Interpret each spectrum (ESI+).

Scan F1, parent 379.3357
dominant (over 25%): m/z 69.0699 [C5H9+]	83.0855 [C6H11+]
intermediate (5 to 25%): m/z 57.0702 [C4H9+]	81.0700 [C6H9+]	95.0855 [C7H11+]	107.0853 [C8H11+]	109.1014 [C8H13+]	125.1326 [C9H17+]	145.1012 [C11H13+]	147.1168 [C11H15+]	157.1012 [C12H13+]	159.1167 [C12H15+]	253.1936	379.3348 [C28H43+ (precursor)]
Call: The ion is C28H43+. Class: Steroids and steroid derivatives. tR 10.3 min.
Structure candidates, most likely first: Ergosterol, CC(C)C(C)C=CC(C)C1CCC2C3=CC=C4CC(O)CCC4(C)C3CCC21C as [M+H-H2O]+ (0.26) | CC(C)C(C)C=CC(C)C1CCC2C3C(O)C=C4CC(O)CCC4(C)C3CCC12C as [M+H-2H2O]+ (0.08) | CC1=C(C=CC2=CCCC3(C)C2CCC3C(C)C=CC(C)C(C)C)CC(O)CC1 as [M+H-H2O]+ (0.04) | ergosta-7,22-diene-3beta,6beta-diol, CC(C)C(C)C=CC(C)C1CCC2C3=CC(O)C4CC(O)CCC4(C)C3CCC21C as [M+H-2H2O]+ (0.03) | not listed (0.59)

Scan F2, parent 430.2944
dominant (over 25%): m/z 170.1174 [C9H16NO2+]	182.1174 [C10H16NO2+]	214.1072 [C10H16NO4+]	412.2841 [C26H38NO3+]
intermediate (5 to 25%): m/z 95.0854 [C7H11+]	161.1324 [C12H17+]	165.0909	196.0966 [C10H14NO3+]	196.1333 [C11H18NO2+]	215.1108	340.2266 [C22H30NO2+]	358.2375 [C22H32NO3+]	394.2733 [C26H36NO2+]	413.2867
Call: Level 2: C26H39NO4 | [M+H]+ | CCC(C)c1c(O)c(C(=O)C2C3C(C)CC(C)CC3C=CC2C2(C)OC2C)c(O)n1C. tR 10.4 min.

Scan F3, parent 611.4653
dominant (over 25%): m/z 81.0698 [C6H9+]	95.0854 [C7H11+]	107.0854 [C8H11+]	109.1011 [C8H13+]	119.0854 [C9H11+]	121.1011	123.0439 [C7H7O2+]	135.1167 [C10H15+]	191.1793 [C14H23+]	221.1165 [C13H17O3+]	313.2159 [C21H29O2+]	331.2263 [C21H31O3+]	349.2367 [C21H33O4+]	611.4652 [C39H63O5+ (precursor)]
Call: Ion formula probably C39H63O5+. Another ion of the same compound would help confirm this. tR 10.4 min.

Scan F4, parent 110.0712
dominant (over 25%): m/z 110.0712 [C5H8N3+ (precursor)]
intermediate (5 to 25%): m/z 68.0495 [C4H6N+]	69.0448 [C3H5N2+]	70.0651 [C4H8N+]
minor (up to 5%): m/z 55.0545	56.0497 [C3H6N+]	67.0543	81.0446 [C4H5N2+]	82.0651	83.0603 [C4H7N2+]	84.0807	93.0446 [C5H5N2+]	94.0650	96.0681
Call: The ion is C5H8N3+. tR 10.4 min.

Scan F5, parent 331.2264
dominant (over 25%): m/z 81.0699 [C6H9+]	95.0491 [C6H7O+]	95.0855 [C7H11+]	107.0854 [C8H11+]	109.1012 [C8H13+]	121.1011	123.0440 [C7H7O2+]	135.1168 [C10H15+]	141.0546 [C7H9O3+]	189.1637 [C14H21+]	191.1795 [C14H23+]	295.2050 [C21H27O+]	313.2158 [C21H29O2+]	331.2288 [C21H31O3+ (precursor)]
Call: The ion is C21H31O3+. Possibly an in-source product of F3. tR 10.4 min.

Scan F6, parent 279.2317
dominant (over 25%): m/z 67.0543 [C5H7+]	81.0699 [C6H9+]	95.0855 [C7H11+]	109.1011 [C8H13+]	123.1167 [C9H15+]	279.2316 [C18H31O2+ (precursor)]
intermediate (5 to 25%): m/z 69.0699 [C5H9+]	83.0854 [C6H11+]	107.0855 [C8H11+]	121.1011	135.1167 [C10H15+]	137.1325 [C10H17+]	173.1324	261.2214 [C18H29O+]
Call: The ion is C18H31O2+. Class: Fatty Acyls. tR 10.4 min.

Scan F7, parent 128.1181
dominant (over 25%): m/z 111.0916 [C6H11N2+]
intermediate (5 to 25%): m/z 59.0606 [C2H7N2+]	70.0652 [C4H8N+]	85.0760 [C4H9N2+]	128.1181 [C6H14N3+ (precursor)]
minor (up to 5%): m/z 83.0604	84.0806	112.0950
Call: The ion is C6H14N3+. tR 10.4 min.
Structure candidates for C6H13N3 [M+H]+, most likely first: 2-(2-methyl-4,5-dihydroimidazol-1-yl)ethanamine, CC1=NCCN1CCN (0.10) | not listed (0.90)

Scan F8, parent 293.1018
dominant (over 25%): m/z 257.0806 [C15H13O4+]	275.0912 [C15H15O5+]
intermediate (5 to 25%): m/z 201.0908 [C13H13O2+]	213.0910 [C14H13O2+]	229.0857 [C14H13O3+]	239.0700 [C15H11O3+]	258.0840
minor (up to 5%): m/z 211.0760 [C14H11O2+]	231.1012 [C14H15O3+]
Call: [M+H]+ of Altenuene (C15H16O6); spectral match. COc1cc(O)c2c(c1)C1=CC(O)C(O)CC1(C)OC2=O A positional isomer or stereoisomer could give the same spectrum. Belongs to Benzopyrans. tR 10.4 min.

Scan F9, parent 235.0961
dominant (over 25%): m/z 191.0701 [C11H11O3+]	217.0857 [C13H13O3+]	235.0960 [C13H15O4+ (precursor)]
intermediate (5 to 25%): m/z 161.0960 [C11H13O+]	174.0676	175.0753 [C11H11O2+]	185.0599 [C12H9O2+]	189.0909 [C12H13O2+]	218.0887
minor (up to 5%): m/z 95.0856	119.0852 [C9H11+]	175.1120	175.1476	195.0647 [C10H11O4+]
Call: C13H15O4+; most likely C13H14O4 as [M+H]+. No structure assigned. tR 10.4 min.

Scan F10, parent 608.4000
dominant (over 25%): m/z 114.0549 [C5H8NO2+]	157.0970 [C7H13N2O2+]	194.1174 [C11H16NO2+]	453.3066 [C23H41N4O5+]	467.3849 [C27H51N2O4+]	481.3015 [C24H41N4O6+]
intermediate (5 to 25%): m/z 58.0654 [C3H8N+]	100.1120 [C6H14N+]	105.0698 [C8H9+]	163.0363	383.1397	439.2026	468.3886	495.2647
Call: C31H54N5O7+; most likely C31H53N5O7 as [M+H]+. No structure assigned. Class: Peptidomimetics. tR 10.5 min.
Structure candidates for C31H53N5O7 [M+H]+, most likely first: CCC(C)C1NC(=O)C2CCCN2C(=O)C(C(C)CC)OC(=O)CCNC(=O)C(C)N(C)C(=O)C(C(C)CC)N(C)C1=O (0.06) | CCC(C)C1N=C(O)C2CCCN2C(=O)C(CC(C)C)OC(=O)CCN=C(O)C(C)N(C)C(=O)C(C(C)CC)N(C)C1=O (0.06) | not listed (0.88)

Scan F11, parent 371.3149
dominant (over 25%): m/z 71.0855 [C5H11+]	101.0597 [C5H9O2+]	111.0440 [C6H7O2+]	129.0545 [C6H9O3+]	147.0651 [C6H11O4+]
intermediate (5 to 25%): m/z 55.0545 [C4H7+]	57.0701 [C4H9+]	83.0490
minor (up to 5%): m/z 69.9993	95.0854	130.0578
Call: Putatively Di(2-ethylhexyl) adipate (C22H42O4, [M+H]+): CCCCC(CC)COC(=O)CCCCC(=O)OCC(CC)CCCC. Belongs to Lipids and lipid-like molecules > Fatty Acyls. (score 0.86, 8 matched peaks). tR 10.5 min.

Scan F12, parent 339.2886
dominant (over 25%): m/z 67.0543 [C5H7+]	69.0699 [C5H9+]	81.0699 [C6H9+]	83.0855 [C6H11+]	95.0854 [C7H11+]	97.1012 [C7H13+]	109.1011 [C8H13+]	121.1011	339.2890 [C21H39O3+ (precursor)]
intermediate (5 to 25%): m/z 55.0545 [C4H7+]	57.0338 [C3H5O+]	57.0702 [C4H9+]	71.0856 [C5H11+]	135.1167 [C10H15+]
Call: The ion is C21H39O3+. Class: Glycerolipids. tR 10.5 min.

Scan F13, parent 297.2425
dominant (over 25%): m/z 67.0543 [C5H7+]	69.0700 [C5H9+]	71.0856 [C5H11+]	81.0699 [C6H9+]	95.0855 [C7H11+]	107.0856 [C8H11+]	109.1012 [C8H13+]	121.1010	135.1167 [C10H15+]	147.1168 [C11H15+]	159.1166 [C12H15+]	187.1479	256.2634	279.2311 [C18H31O2+]
Call: The ion is C18H33O3+. tR 10.5 min.

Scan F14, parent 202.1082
dominant (over 25%): m/z 161.0821 [C8H9N4+]	202.1086 [C10H12N5+ (precursor)]
intermediate (5 to 25%): m/z 120.0556 [C6H6N3+]	160.0742	165.0908	179.0925
minor (up to 5%): m/z 79.0290 [C4H3N2+]	93.0449	119.0856	138.0662	144.0803	162.0550	162.0887	183.1006
Call: The ion is C10H12N5+. tR 10.5 min.

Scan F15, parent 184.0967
dominant (over 25%): m/z 125.0596 [C7H9O2+]	139.0753 [C8H11O2+]	184.0966 [C9H14NO3+ (precursor)]
intermediate (5 to 25%): m/z 142.0498 [C6H8NO3+]	157.0858 [C8H13O3+]	166.0860 [C9H12NO2+]	167.0701 [C9H11O3+]
minor (up to 5%): m/z 93.0698 [C7H9+]	97.0648 [C6H9O+]	101.0346	111.0804 [C7H11O+]	121.0648 [C8H9O+]	124.0757 [C7H10NO+]	142.0862 [C7H12NO2+]
Call: C9H14NO3+; most likely C9H13NO3 as [M+H]+. No structure assigned. tR 10.5 min.
Structure candidates for C9H13NO3 [M+H]+, most likely first: 3-Aipta, CC(=O)C1=C(O)C(C(C)C)NC1=O (0.15) | not listed (0.85)

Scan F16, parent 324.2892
dominant (over 25%): m/z 62.0603 [C2H8NO+]
intermediate (5 to 25%): m/z 67.0543 [C5H7+]	69.0699 [C5H9+]	81.0699 [C6H9+]	95.0855 [C7H11+]	109.1012 [C8H13+]	324.2893 [C20H38NO2+ (precursor)]
minor (up to 5%): m/z 57.0701	83.0855 [C6H11+]	97.1012	306.2794	307.2620
Call: Lipid NAE 18:2 (C20H37NO2, [M+H]+); chains and positions are not fixed. tR 10.5 min.

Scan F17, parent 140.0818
dominant (over 25%): m/z 98.0712 [C4H8N3+]	99.0553 [C4H7N2O+]	122.0712 [C6H8N3+]	140.0817 [C6H10N3O+ (precursor)]
intermediate (5 to 25%): m/z 58.0290 [C2H4NO+]
minor (up to 5%): m/z 57.0449	71.0604	123.0316
Call: The ion is C6H10N3O+. Class: Organonitrogen compounds. tR 10.5 min.

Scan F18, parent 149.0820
dominant (over 25%): m/z 67.0292 [C3H3N2+]	149.0818 [C7H9N4+ (precursor)]
intermediate (5 to 25%): m/z 107.0603 [C6H7N2+]	108.0683 [C6H8N2+•]	122.0711 [C6H8N3+]
minor (up to 5%): m/z 66.0340	108.0567	109.0765
Call: The ion is C7H9N4+. tR 10.5 min.

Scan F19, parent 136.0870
dominant (over 25%): m/z 95.0603 [C5H7N2+]	109.0761 [C6H9N2+]	136.0868 [C7H10N3+ (precursor)]
intermediate (5 to 25%): m/z 68.0496 [C4H6N+]	93.0446 [C5H5N2+]	96.0556 [C4H6N3+]	96.0683	109.0285	127.0390	134.0711
minor (up to 5%): m/z 54.0340 [C3H4N+]	81.0699 [C6H9+]	94.0526 [C5H6N2+•]	108.0445
Call: The ion is C7H10N3+. tR 10.5 min.

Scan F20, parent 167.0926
dominant (over 25%): m/z 125.0822 [C5H9N4+]
intermediate (5 to 25%): m/z 124.0869 [C6H10N3+]	167.0926 [C7H11N4O+ (precursor)]
minor (up to 5%): m/z 83.0603	109.0758	150.1025
Call: C7H11N4O+; most likely C7H10N4O as [M+H]+. No structure assigned. Class: Organonitrogen compounds. tR 10.5 min.
Structure candidates for C7H10N4O [M+H]+, most likely first: CC(=O)Nc1nc(C)nc(C)n1 (in silico) (0.06) | CC(=O)Nc1nnc(C)c(C)n1 (in silico) (0.05) | N-[6-(methylamino)pyrimidin-4-yl]acetamide, CNc1cc(NC(C)=O)ncn1 (0.04) | not listed (0.85)

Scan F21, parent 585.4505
dominant (over 25%): m/z 109.1011 [C8H13+]	329.2106 [C21H29O3+]
intermediate (5 to 25%): m/z 95.0490 [C6H7O+]	107.0854 [C8H11+]	119.0854 [C9H11+]	123.0439 [C7H7O2+]	133.1011	141.0544 [C7H9O3+]	145.1010 [C11H13+]	147.1166 [C11H15+]	187.1479 [C14H19+]	189.1636 [C14H21+]	247.1324 [C15H19O3+]	311.2000 [C21H27O2+]
Call: Ion formula probably C37H61O5+. tR 10.5 min.

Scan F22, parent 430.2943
dominant (over 25%): m/z 165.0909	170.1176 [C9H16NO2+]	182.1174 [C10H16NO2+]	214.1073 [C10H16NO4+]	412.2843 [C26H38NO3+]
intermediate (5 to 25%): m/z 161.1323 [C12H17+]	164.0832	225.1643 [C17H21+]	271.2057	340.2263 [C22H30NO2+]	358.2370 [C22H32NO3+]	394.2741 [C26H36NO2+]	413.2884	430.2955 [C26H40NO4+ (precursor)]
Call: [M+H]+ of C26H39NO4; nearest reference CC(CC)c1c(O)c(C(=O)C2C3C(C)CC(C)CC3C=CC2C2(C)OC2C)c(O)n1C, or a close isomer. tR 10.5 min.

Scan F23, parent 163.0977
dominant (over 25%): m/z 54.0342 [C3H4N+]	81.0447 [C4H5N2+]	82.0525	122.0713 [C6H8N3+]	123.0792 [C6H9N3+•]	136.0869 [C7H10N3+]	140.0818	163.0977 [C8H11N4+ (precursor)]
intermediate (5 to 25%): m/z 95.0604 [C5H7N2+]	121.0640
minor (up to 5%): m/z 98.0712	123.0553
Call: The ion is C8H11N4+. tR 10.5 min.

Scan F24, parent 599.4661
dominant (over 25%): m/z 67.0543 [C5H7+]	81.0698 [C6H9+]	95.0491 [C6H7O+]	95.0855 [C7H11+]	107.0854 [C8H11+]	109.1012 [C8H13+]	123.0440 [C7H7O2+]	133.1012	147.1167 [C11H15+]	155.0701 [C8H11O3+]	189.1636 [C14H21+]	235.1321 [C14H19O3+]	343.2262 [C22H31O3+]
intermediate (5 to 25%): m/z 145.1011 [C11H13+]
Call: Ion formula probably C38H63O5+. tR 10.6 min.

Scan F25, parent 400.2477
dominant (over 25%): m/z 81.0699 [C6H9+]	95.0856 [C7H11+]	97.0648	105.0698 [C8H9+]	107.0855 [C8H11+]	109.0647	145.1009 [C11H13+]	178.0864 [C10H12NO2+]	196.0968 [C10H14NO3+]	201.1636 [C15H21+]
intermediate (5 to 25%): m/z 109.1011 [C8H13+]	119.0856 [C9H11+]	133.1009	400.2462 [C24H34NO4+ (precursor)]
Call: Tentative: Altersetin (C24H33NO4, [M+H]+), CC=CC=CC1C=CC2CC(C)CCC2C1(C)C(O)=C1C(=O)C(C(C)O)N=C1O, or a close isomer. Could also be CC=CC=CC1C=CC2CC(C)CCC2C1(C)C(=O)c1c(O)[nH]c(C(C)O)c1O. tR 10.6 min.

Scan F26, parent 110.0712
dominant (over 25%): m/z 110.0713 [C5H8N3+ (precursor)]
intermediate (5 to 25%): m/z 68.0496 [C4H6N+]	69.0448 [C3H5N2+]	70.0652 [C4H8N+]
minor (up to 5%): m/z 55.0545	56.0498 [C3H6N+]	67.0543	81.0447 [C4H5N2+]	82.0651	83.0603 [C4H7N2+]	84.0807	93.0446 [C5H5N2+]	94.0651	96.0681
Call: The ion is C5H8N3+. tR 10.6 min.

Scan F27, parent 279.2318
dominant (over 25%): m/z 67.0543 [C5H7+]	81.0699 [C6H9+]	95.0855 [C7H11+]	109.1011 [C8H13+]	123.1168 [C9H15+]	279.2316 [C18H31O2+ (precursor)]
intermediate (5 to 25%): m/z 69.0699 [C5H9+]	93.0697 [C7H9+]	107.0853 [C8H11+]	121.1011	135.1168 [C10H15+]	137.1324 [C10H17+]	149.0232	173.1322
Call: The ion is C18H31O2+. Class: Fatty Acyls. tR 10.6 min.

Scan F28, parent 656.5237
dominant (over 25%): m/z 109.1011 [C8H13+]	329.2107 [C21H29O3+]
intermediate (5 to 25%): m/z 81.0699 [C6H9+]	95.0854 [C7H11+]	119.0854 [C9H11+]	123.0440 [C7H7O2+]	133.1012	141.0546 [C7H9O3+]	147.1167 [C11H15+]	189.1634 [C14H21+]	221.1170 [C13H17O3+]	247.1323 [C15H19O3+]	311.1999 [C21H27O2+]	330.2145
Call: Level 4: C41H66O5 | [M+NH4]+. tR 10.6 min.

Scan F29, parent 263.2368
dominant (over 25%): m/z 67.0543 [C5H7+]	81.0699 [C6H9+]	95.0855 [C7H11+]	109.1011 [C8H13+]	147.1168 [C11H15+]	245.2262 [C18H29+]	263.2367 [C18H31O+ (precursor)]
intermediate (5 to 25%): m/z 93.0699 [C7H9+]	107.0855 [C8H11+]	119.0855 [C9H11+]	121.1012	123.1167 [C9H15+]	124.0392	133.1011
Call: The ion is C18H31O+. Class: Fatty Acyls. tR 10.6 min.

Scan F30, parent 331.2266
dominant (over 25%): m/z 81.0699 [C6H9+]	95.0491 [C6H7O+]	95.0855 [C7H11+]	107.0854 [C8H11+]	109.1012 [C8H13+]	121.1012	123.0440 [C7H7O2+]	135.1168 [C10H15+]	141.0545 [C7H9O3+]	189.1637 [C14H21+]	191.1795 [C14H23+]	295.2051 [C21H27O+]	313.2156 [C21H29O2+]	331.2267 [C21H31O3+ (precursor)]
Call: The ion is C21H31O3+. Class: Prenol lipids. tR 10.6 min.

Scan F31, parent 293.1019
dominant (over 25%): m/z 257.0807 [C15H13O4+]	275.0912 [C15H15O5+]
intermediate (5 to 25%): m/z 201.0909 [C13H13O2+]	213.0909 [C14H13O2+]	229.0858 [C14H13O3+]	239.0703 [C15H11O3+]	258.0841
minor (up to 5%): m/z 211.0755 [C14H11O2+]	231.1014 [C14H15O3+]	293.1020 [C15H17O6+ (precursor)]
Call: [M+H]+ of Altenuene (C15H16O6); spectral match. OC1CC2(C)OC(=O)c3c(O)cc(OC)cc3C2=CC1O No standard was run, so an isomer is possible. tR 10.6 min.

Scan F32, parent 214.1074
dominant (over 25%): m/z 172.0967 [C8H14NO3+]
intermediate (5 to 25%): m/z 57.0701 [C4H9+]	85.0647 [C5H9O+]	86.0963 [C5H12N+]	196.0968 [C10H14NO3+]	214.1074 [C10H16NO4+ (precursor)]
minor (up to 5%): m/z 140.0342	173.0999
Call: The ion is C10H16NO4+. tR 10.6 min.

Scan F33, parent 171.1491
dominant (over 25%): m/z 72.0444 [C3H6NO+]	89.0709 [C3H9N2O+]	171.1490 [C9H19N2O+ (precursor)]
intermediate (5 to 25%): m/z 83.0855 [C6H11+]	84.0443 [C4H6NO+]	100.1120 [C6H14N+]	130.0498
minor (up to 5%): m/z 55.0546 [C4H7+]	57.0701 [C4H9+]	69.0698 [C5H9+]	81.0700 [C6H9+]	102.0184	109.1011 [C8H13+]	126.1022
Call: C9H19N2O+; most likely C9H18N2O as [M+H]+. No structure assigned. tR 10.6 min.
Structure candidates for C9H18N2O [M+H]+, most likely first: 3-Cyclohexyl-1,1-dimethylurea, CN(C)C(=O)NC1CCCCC1 (0.14) | not listed (0.86)

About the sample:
Organism or sample type: Alternaria
Mass spectrometer: Q Exactive
Study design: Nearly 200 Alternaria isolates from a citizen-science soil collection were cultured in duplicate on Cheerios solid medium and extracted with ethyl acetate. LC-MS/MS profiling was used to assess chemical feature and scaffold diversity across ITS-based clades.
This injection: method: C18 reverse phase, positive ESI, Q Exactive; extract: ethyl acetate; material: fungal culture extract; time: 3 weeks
Data set: Chemical and Genetic Fungal Diversity
Keywords: LCMS, ALTERNARIA
